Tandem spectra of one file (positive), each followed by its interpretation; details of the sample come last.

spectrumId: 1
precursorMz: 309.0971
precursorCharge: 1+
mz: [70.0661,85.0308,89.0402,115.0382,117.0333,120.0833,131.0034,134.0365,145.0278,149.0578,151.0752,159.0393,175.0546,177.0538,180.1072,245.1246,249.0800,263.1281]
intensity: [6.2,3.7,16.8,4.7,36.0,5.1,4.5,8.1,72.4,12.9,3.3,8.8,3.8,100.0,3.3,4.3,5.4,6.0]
label: [null,null,null,"C5H7O3+","C8H5O+",null,null,null,"C9H5O2+",null,null,null,null,"C10H9O3+",null,null,null,null]
ID: The ion is C15H17O7+. Likely class: Cinnamic acids and derivatives. May be an in-source fragment. Retention 6.3 min.

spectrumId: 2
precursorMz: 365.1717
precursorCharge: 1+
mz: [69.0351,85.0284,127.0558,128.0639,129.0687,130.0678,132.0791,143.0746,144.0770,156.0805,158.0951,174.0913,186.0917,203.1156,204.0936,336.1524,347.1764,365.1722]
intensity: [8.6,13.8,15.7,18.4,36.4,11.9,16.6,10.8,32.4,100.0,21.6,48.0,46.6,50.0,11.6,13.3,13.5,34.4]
label: [null,"C4H5O2+",null,null,"C10H9+",null,null,null,null,"C11H10N+",null,"C11H12NO+","C12H12NO+",null,"C16H12+•",null,null,"C18H25N2O6+ (precursor)"]
ID: Ion C18H25N2O6+, likely [M+H]+ of C18H24N2O6; structure open. Retention 6.3 min.

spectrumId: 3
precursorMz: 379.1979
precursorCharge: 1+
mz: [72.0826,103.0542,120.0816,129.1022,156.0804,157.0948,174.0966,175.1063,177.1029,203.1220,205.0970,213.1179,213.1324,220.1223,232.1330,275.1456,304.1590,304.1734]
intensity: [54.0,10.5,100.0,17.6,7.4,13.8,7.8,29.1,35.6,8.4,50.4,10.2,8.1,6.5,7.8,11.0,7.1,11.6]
label: [null,"C8H7+","C8H10N+","C6H13N2O+","C11H10N+",null,null,null,"C10H13N2O+",null,"C11H13N2O2+","C5H17N4O5+",null,null,"C14H18NO2+",null,null,null]
ID: Ion C18H27N4O5+, likely [M+H]+ of C18H26N4O5; structure open. Likely class: Polypeptides. Retention 6.3 min.
Ranked candidates for C18H26N4O5 [M+H]+: CC(C)C(NC(=O)CNC(=O)C(N)Cc1ccccc1)C(=O)NCC(=O)O (in silico) 0.16 | something else 0.84

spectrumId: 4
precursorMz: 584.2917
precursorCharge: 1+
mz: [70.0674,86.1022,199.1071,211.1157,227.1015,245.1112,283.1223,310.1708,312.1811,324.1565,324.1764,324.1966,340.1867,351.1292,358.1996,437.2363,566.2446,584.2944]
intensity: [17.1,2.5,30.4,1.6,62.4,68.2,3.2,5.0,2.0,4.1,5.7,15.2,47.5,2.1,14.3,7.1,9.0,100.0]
label: [null,null,"C9H15N2O3+",null,null,"C8H15N5O4+•","C20H15N2+","C10H24N5O6+",null,"C15H22N3O5+","C12H26N3O7+","C21H26NO2+","C16H26N3O5+",null,null,null,null,"C26H42N5O10+ (precursor)"]
ID: Ion C26H42N5O10+, likely [M+H]+ of C26H41N5O10; structure open. Retention 6.3 min.

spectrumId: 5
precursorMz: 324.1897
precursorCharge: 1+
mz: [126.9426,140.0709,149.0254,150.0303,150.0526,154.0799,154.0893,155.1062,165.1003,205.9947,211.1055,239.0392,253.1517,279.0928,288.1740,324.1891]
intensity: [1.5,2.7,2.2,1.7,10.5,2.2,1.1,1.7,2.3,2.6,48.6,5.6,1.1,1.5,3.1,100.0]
label: [null,"C7H10NO2+",null,null,"C6H9NNaO2+",null,null,null,"C7H14N2NaO+",null,"C8H16N2NaO3+",null,null,null,null,"C14H27N3NaO4+ (precursor)"]
ID: Ion C14H27N3NaO4+, likely [M+Na]+ of C14H27N3O4; structure open. Another ion of the same compound would help confirm this. Retention 6.3 min.

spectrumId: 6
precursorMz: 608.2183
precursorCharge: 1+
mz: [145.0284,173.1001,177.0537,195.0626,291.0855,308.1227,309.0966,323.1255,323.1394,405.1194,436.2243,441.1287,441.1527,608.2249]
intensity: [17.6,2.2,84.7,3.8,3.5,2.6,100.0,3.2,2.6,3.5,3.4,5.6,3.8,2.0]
label: ["C9H5O2+",null,"C10H9O3+",null,null,null,"C15H17O7+",null,null,null,null,null,null,"C25H38NO16+ (precursor)"]
ID: Ion C25H38NO16+, likely [M+NH4]+ of C25H34O16; structure open. Likely class: Cinnamic acids and derivatives. Retention 6.3 min.
Ranked candidates for C25H34O16 [M+NH4]+: COc1cc(C=CC(=O)OCC2OC(OC3C(O)COC(OC(CO)C(O)C(O)C=O)C3O)C(O)C2O)ccc1O 0.05 | COc1cc(C=CC(=O)OCC2OC(OC3C(O)COC(OC4COC(O)C(O)C4O)C3O)C(O)C2O)ccc1O 0.05 | something else 0.90

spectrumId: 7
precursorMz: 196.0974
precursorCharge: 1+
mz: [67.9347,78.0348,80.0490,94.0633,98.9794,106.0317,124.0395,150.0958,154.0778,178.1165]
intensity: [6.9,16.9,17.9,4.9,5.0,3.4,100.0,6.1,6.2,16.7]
label: [null,"C5H4N+","C5H6N+",null,null,null,"C6H6NO2+",null,null,null]
ID: Ion C10H14NO3+, likely [M+H]+ of C10H13NO3; structure open. Retention 6.3 min.

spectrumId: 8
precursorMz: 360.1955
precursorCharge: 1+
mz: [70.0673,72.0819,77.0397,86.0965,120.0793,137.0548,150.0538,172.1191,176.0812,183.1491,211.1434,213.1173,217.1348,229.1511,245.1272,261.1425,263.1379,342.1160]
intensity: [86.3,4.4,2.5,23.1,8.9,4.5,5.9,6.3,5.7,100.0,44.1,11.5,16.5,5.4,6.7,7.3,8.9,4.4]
label: [null,"C4H10N+",null,"C5H12N+",null,"C3H9N2O4+","C8H8NO2+",null,"C9H10N3O+","C10H19N2O+","C11H19N2O2+",null,"C13H17N2O+",null,"C14H17N2O2+","C15H21N2S+","C14H19N2O3+",null]
ID: Ion C16H30N3O4S+, likely [M+H]+ of C16H29N3O4S; structure open. Retention 6.4 min.
Ranked candidates for C16H29N3O4S [M+H]+: Ile-Met-Pro, CCC(C)C(N)C(=O)NC(CCSC)C(=O)N1CCCC1C(=O)O 0.10 | something else 0.90

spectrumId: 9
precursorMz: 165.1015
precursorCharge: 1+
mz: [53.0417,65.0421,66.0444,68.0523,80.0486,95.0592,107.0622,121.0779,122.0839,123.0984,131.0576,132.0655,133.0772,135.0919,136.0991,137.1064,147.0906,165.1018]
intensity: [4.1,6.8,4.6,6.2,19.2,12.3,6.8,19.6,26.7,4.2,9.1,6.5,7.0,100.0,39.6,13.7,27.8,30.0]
label: [null,null,null,null,"C5H6N+","C5H7N2+",null,null,"C7H10N2+•",null,null,null,"C8H9N2+","C8H11N2+","C8H12N2+•","C8H13N2+","C9H11N2+","C9H13N2O+ (precursor)"]
ID: Ion C9H13N2O+, likely [M+H]+ of C9H12N2O; structure open. Likely class: Diazines. Retention 6.4 min.

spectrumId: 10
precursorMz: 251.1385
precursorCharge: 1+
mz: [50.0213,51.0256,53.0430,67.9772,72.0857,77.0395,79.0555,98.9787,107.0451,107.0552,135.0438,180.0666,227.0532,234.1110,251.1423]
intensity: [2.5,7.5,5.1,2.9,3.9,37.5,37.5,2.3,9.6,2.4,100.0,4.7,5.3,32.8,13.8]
label: [null,null,null,null,null,"C6H5+","C6H7+",null,"C2H7N2O3+",null,"C8H7O2+","C9H10NO3+",null,"C13H16NO3+",null]
ID: Ion C13H19N2O3+, likely [M+H]+ of C13H18N2O3; structure open. Retention 6.4 min.
Ranked candidates for C13H18N2O3 [M+H]+: Cc1cccc(C(=O)NCC(=O)NC(C)C)c1O 0.17 | Cc1cccc(C(=O)NC(C)C(=O)N(C)C)c1O 0.04 | 2-hydroxy-3-methyl-N-[2-oxo-2-(propylamino)ethyl]benzamide, CCCNC(=O)CNC(=O)c1cccc(C)c1O 0.03 | something else 0.76

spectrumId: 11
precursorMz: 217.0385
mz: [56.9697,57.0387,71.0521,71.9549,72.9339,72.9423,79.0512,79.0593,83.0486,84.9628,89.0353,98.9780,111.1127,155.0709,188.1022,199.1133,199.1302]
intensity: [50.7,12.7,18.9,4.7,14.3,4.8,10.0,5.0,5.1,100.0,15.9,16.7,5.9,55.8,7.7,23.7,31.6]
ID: Unassigned. Retention 6.4 min.

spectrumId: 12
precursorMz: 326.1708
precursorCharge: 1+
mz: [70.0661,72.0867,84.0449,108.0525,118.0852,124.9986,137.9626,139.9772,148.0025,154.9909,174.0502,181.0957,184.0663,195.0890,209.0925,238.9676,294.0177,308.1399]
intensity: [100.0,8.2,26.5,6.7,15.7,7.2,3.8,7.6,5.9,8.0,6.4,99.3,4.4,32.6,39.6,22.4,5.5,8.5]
label: ["C4H8N+",null,"C4H6NO+",null,"C5H12NO2+","C4HN2O3+",null,null,null,null,"C5H8N3O4+",null,null,"C10H13NO3+•","C10H13N2O3+",null,null,null]
ID: The ion is C15H24N3O5+. Retention 6.4 min.
Ranked candidates: Glu-Pro-Val, CC(C)C(NC(=O)C1CCCN1C(=O)C(N)CCC(=O)O)C(=O)O as [M+H-H2O]+ 0.17 | CC(C)C(NC(=O)C1CCCN1C(=O)C1CCC(=O)N1)C(=O)O as [M+H]+ (in silico) 0.05 | CCCC(NC(=O)C1CCCN1C(=O)C1CCC(=O)N1)C(=O)O as [M+H]+ (in silico) 0.03 | something else 0.75

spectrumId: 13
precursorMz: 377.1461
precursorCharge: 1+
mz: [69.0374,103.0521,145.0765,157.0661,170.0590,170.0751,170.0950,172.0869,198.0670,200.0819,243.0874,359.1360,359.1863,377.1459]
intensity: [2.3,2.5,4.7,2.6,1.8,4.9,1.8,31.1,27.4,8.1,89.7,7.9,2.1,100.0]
label: [null,null,null,null,null,null,null,"C10H10N3+","C11H8N3O+","C11H10N3O+",null,"C17H19N4O5+",null,"C17H21N4O6+ (precursor)"]
ID: [M+H]+, C17H20N4O6, C(O)(CO)C(O)C(O)Cn1c2nc(=O)[nH]c(=O)c-2nc2cc(C)c(C)cc21, Riboflavin [level 2]. Retention 6.4 min.

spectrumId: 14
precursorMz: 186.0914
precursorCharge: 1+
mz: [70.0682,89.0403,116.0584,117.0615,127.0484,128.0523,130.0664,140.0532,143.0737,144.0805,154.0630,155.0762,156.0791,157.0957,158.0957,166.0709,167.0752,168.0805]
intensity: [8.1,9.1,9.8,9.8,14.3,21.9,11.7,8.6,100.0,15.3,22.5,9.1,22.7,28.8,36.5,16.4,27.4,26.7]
label: [null,null,null,null,null,null,"C9H8N+",null,"C10H9N+•","C10H10N+",null,null,null,null,"C11H12N+",null,null,"C12H10N+"]
ID: The ion is C12H12NO+. May be an in-source fragment. Retention 6.5 min.

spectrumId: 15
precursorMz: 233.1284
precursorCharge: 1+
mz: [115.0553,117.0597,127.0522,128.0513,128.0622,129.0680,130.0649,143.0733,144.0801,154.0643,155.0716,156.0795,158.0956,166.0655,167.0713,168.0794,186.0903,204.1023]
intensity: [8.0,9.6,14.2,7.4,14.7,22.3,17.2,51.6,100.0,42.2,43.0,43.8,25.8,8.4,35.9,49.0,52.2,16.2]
label: ["C9H7+",null,null,null,"C10H8+•",null,"C9H8N+","C10H9N+•","C10H10N+","C11H8N+",null,null,"C11H12N+","C12H8N+",null,null,"C12H12NO+","C12H14NO2+"]
ID: Ion C13H17N2O2+, likely [M+H]+ of C13H16N2O2; structure open. Retention 6.5 min.

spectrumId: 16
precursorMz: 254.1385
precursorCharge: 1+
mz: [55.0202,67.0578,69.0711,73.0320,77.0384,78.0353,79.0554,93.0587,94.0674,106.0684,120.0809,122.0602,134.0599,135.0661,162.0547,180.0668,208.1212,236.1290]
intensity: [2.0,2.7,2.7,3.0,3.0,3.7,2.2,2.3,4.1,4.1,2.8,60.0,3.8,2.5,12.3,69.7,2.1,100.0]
label: [null,null,null,null,null,null,null,null,null,null,null,"C7H8NO+",null,null,null,"C9H10NO3+",null,"C13H18NO3+"]
ID: Ion C13H20NO4+, likely [M+H]+ of C13H19NO4; structure open. Retention 6.6 min.

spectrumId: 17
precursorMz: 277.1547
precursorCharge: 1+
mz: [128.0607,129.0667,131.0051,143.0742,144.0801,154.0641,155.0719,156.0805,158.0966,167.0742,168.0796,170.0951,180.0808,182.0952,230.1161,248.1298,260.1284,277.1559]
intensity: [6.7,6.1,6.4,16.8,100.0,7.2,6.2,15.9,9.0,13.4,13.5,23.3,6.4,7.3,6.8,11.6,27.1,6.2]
label: [null,"C5H9N2O2+",null,"C10H9N+•","C10H10N+",null,null,"C11H10N+","C11H12N+","C12H9N+•","C12H10N+",null,"C13H10N+","C13H12N+","C14H16NO2+","C14H18NO3+","C15H18NO3+","C15H21N2O3+ (precursor)"]
ID: Ion C15H21N2O3+, likely [M+H]+ of C15H20N2O3; structure open. Retention 6.6 min.

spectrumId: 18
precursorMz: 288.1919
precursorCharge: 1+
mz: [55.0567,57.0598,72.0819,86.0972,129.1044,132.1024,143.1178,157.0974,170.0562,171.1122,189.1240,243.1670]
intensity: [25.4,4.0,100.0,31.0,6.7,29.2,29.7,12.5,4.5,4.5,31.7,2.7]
label: [null,null,"C4H10N+","C5H12N+",null,"C6H14NO2+","C7H15N2O+","C7H13N2O2+",null,"C8H15N2O2+","C8H17N2O3+",null]
ID: Ion C13H26N3O4+, likely [M+H]+ of C13H25N3O4; structure open. Retention 6.6 min.
Ranked candidates for C13H25N3O4 [M+H]+: Val-Gly-Ile, CCC(C)C(NC(=O)CNC(=O)C(N)C(C)C)C(=O)O 0.20 | Val-Gly-Leu, CC(C)CC(NC(=O)CNC(=O)C(N)C(C)C)C(=O)O 0.09 | something else 0.71

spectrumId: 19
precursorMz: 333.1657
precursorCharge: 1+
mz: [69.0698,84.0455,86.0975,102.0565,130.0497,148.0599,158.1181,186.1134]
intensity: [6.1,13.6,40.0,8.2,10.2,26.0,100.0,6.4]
label: ["C5H9+","C4H6NO+","C5H12N+",null,"C5H8NO3+","C5H10NO4+","C8H16NO2+","C9H16NO3+"]
ID: Ion C14H25N2O7+, likely [M+H]+ of C14H24N2O7; structure open. Likely class: Polypeptides. Retention 6.6 min.
Ranked candidates for C14H24N2O7 [M+H]+: CCC(C)C(NC(=O)C(C)O)C(=O)NC(CCC(=O)O)C(=O)O (in silico) 0.20 | something else 0.80

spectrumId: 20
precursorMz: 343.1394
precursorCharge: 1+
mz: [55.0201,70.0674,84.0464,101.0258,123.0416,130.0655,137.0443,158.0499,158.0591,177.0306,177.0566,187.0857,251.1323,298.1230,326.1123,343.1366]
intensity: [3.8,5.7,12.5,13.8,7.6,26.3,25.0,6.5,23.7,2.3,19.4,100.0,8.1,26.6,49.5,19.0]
label: [null,null,null,null,"C5H8NaO2+","C9H8N+",null,null,"C10H8NO+",null,null,null,null,null,"C13H22NNaO5P+","C13H25N2NaO5P+ (precursor)"]
ID: Level 4: C13H25N2O5P | [M+Na]+. Retention 6.6 min.

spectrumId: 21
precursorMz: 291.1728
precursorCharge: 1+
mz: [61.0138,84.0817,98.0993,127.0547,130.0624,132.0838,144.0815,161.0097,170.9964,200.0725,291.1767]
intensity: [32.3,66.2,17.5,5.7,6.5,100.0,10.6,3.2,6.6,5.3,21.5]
label: [null,"C5H10N+",null,"C10H7+",null,"C6H14NS+","C10H10N+",null,null,null,"C13H27N2O3S+ (precursor)"]
ID: Ion C13H27N2O3S+, likely [M+H]+ of C13H26N2O3S; structure open. Likely class: Carboxylic acids and derivatives. Retention 6.6 min.

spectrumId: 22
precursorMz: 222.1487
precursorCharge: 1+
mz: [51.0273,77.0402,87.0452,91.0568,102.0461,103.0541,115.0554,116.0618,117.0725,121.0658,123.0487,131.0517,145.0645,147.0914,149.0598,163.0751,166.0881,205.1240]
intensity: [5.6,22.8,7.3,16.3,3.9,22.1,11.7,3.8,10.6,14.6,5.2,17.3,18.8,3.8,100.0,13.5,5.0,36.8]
label: [null,null,"C4H7O2+",null,null,"C8H7+","C9H7+",null,null,"C8H9O+",null,null,"C10H9O+",null,"C9H9O2+","C10H11O2+",null,null]
ID: The ion is C13H20NO2+. Retention 6.6 min.

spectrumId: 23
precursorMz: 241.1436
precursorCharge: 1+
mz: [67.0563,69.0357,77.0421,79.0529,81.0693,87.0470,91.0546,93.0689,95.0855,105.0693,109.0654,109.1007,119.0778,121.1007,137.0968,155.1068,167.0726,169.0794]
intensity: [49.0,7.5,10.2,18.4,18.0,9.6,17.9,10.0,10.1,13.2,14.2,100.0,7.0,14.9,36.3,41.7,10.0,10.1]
label: [null,null,null,null,"C6H9+",null,"C7H7+","C7H9+","C7H11+","C8H9+","C7H9O+","C8H13+",null,"C9H13+","C9H13O+","C9H15O2+",null,null]
ID: Ion C13H21O4+, likely [M+H]+ of C13H20O4; structure open. Retention 6.6 min.

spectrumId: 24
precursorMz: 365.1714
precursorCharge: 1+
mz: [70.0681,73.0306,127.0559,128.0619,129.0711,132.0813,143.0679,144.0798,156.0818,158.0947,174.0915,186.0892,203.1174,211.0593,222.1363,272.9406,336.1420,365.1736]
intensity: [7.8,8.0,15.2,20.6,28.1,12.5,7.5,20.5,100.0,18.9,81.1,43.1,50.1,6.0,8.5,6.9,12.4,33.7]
label: [null,null,null,"C10H8+•","C10H9+","C9H10N+",null,"C10H10N+","C11H10N+",null,"C11H12NO+",null,"C12H15N2O+","C10H11O5+",null,null,"C17H22NO6+","C18H25N2O6+ (precursor)"]
ID: Ion C18H25N2O6+, likely [M+H]+ of C18H24N2O6; structure open. Retention 6.6 min.

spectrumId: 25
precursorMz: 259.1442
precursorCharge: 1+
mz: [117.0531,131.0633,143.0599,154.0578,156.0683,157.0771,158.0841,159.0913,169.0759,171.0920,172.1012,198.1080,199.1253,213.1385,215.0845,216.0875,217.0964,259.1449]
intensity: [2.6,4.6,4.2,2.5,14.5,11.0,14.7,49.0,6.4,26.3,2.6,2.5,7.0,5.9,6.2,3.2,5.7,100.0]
label: [null,null,"C9H7N2+",null,"C10H8N2+•","C10H9N2+","C10H10N2+•","C10H11N2+","C11H9N2+","C11H11N2+",null,null,null,"C14H17N2+",null,null,"C12H13N2O2+","C15H19N2O2+ (precursor)"]
ID: Ion C15H19N2O2+, likely [M+H]+ of C15H18N2O2; structure open. Retention 6.7 min.
Ranked candidates for C15H18N2O2 [M+H]+: 2-(2-cyclopropylbenzimidazol-1-yl)-3-methylbutanoic acid, CC(C)C(C(=O)O)n1c(C2CC2)nc2ccccc21 0.24 | something else 0.76

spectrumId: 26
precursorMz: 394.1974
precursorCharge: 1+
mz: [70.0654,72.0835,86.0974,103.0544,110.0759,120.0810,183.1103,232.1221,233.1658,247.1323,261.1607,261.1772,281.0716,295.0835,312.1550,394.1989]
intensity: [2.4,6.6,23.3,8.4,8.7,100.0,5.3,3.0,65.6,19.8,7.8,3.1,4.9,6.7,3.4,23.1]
label: [null,null,"C5H12N+","C8H7+",null,"C8H10N+",null,null,"C14H21N2O+","C15H19O3+","C15H21N2O2+",null,null,null,null,"C19H28N3O6+ (precursor)"]
ID: Ion C19H28N3O6+, likely [M+H]+ of C19H27N3O6; structure open. Likely class: Carboxylic acids and derivatives. Retention 6.7 min.
Ranked candidates for C19H27N3O6 [M+H]+: Ile-Phe-Asp, CCC(C)C(N)C(=O)NC(Cc1ccccc1)C(=O)NC(CC(=O)O)C(=O)O 0.51 | Leu-Phe-Asp, CC(C)CC(N)C(=O)NC(Cc1ccccc1)C(=O)NC(CC(=O)O)C(=O)O 0.09 | something else 0.40

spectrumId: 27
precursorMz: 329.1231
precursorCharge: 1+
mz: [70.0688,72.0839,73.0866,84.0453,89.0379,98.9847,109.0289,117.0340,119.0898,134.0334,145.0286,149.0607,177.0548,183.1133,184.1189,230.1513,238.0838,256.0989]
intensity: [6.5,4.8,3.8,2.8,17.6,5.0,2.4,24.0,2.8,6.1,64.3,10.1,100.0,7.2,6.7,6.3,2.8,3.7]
label: [null,null,null,null,"C7H5+",null,null,"C8H5O+",null,null,"C9H5O2+","C9H9O2+","C10H9O3+",null,null,null,null,null]
ID: Ion C15H21O8+, likely [M+H]+ of C15H20O8; structure open. Likely class: Cinnamic acids and derivatives. Retention 6.7 min.
Ranked candidates for C15H20O8 [M+H]+: COc1cc(C=CC(=O)OCC(O)C(O)C(O)CO)ccc1O (in silico) 0.14 | something else 0.86

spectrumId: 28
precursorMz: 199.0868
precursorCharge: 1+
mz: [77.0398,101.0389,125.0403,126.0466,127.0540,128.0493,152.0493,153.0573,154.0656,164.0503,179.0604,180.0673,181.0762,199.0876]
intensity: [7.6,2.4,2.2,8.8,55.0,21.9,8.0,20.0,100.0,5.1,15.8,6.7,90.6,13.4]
label: ["C6H5+",null,null,null,"C10H7+","C9H6N+","C11H6N+","C11H7N+•","C11H8N+",null,null,null,"C12H9N2+","C12H11N2O+ (precursor)"]
ID: Ion C12H11N2O+, likely [M+H]+ of C12H10N2O; structure open. Retention 6.7 min.
Ranked candidates for C12H10N2O [M+H]+: OCc1nccc2c1[nH]c1ccccc12 0.19 | 9H-pyrido[3,4-b]indol-3-ylmethanol, OCc1cc2c(cn1)[nH]c1ccccc12 0.12 | something else 0.69

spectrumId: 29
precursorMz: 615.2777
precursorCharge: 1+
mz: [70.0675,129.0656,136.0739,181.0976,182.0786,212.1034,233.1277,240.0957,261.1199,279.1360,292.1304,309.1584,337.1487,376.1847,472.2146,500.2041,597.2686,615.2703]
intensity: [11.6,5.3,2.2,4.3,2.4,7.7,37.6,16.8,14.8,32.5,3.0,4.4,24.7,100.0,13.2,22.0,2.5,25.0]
label: [null,"C5H9N2O2+",null,"C9H13N2O2+",null,"C9H14N3O3+","C13H17N2O2+",null,"C9H17N4O5+",null,null,null,null,null,"C20H32N4O9+•","C25H30N3O8+",null,"C29H39N6O9+ (precursor)"]
ID: Ion C29H39N6O9+, likely [M+H]+ of C29H38N6O9; structure open. Likely class: Polypeptides. Retention 6.7 min.

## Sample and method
Source given for the study: vinegar
MS platform: Agilent 5977B,  TripleTOF5600
This injection: material: commercial vinegar
Project: Comprehensive Metabolomic Comparison of Five Cereal Vinegars Using Non-Targeted and Chemical Isotope Labeling LC-MS Analysis
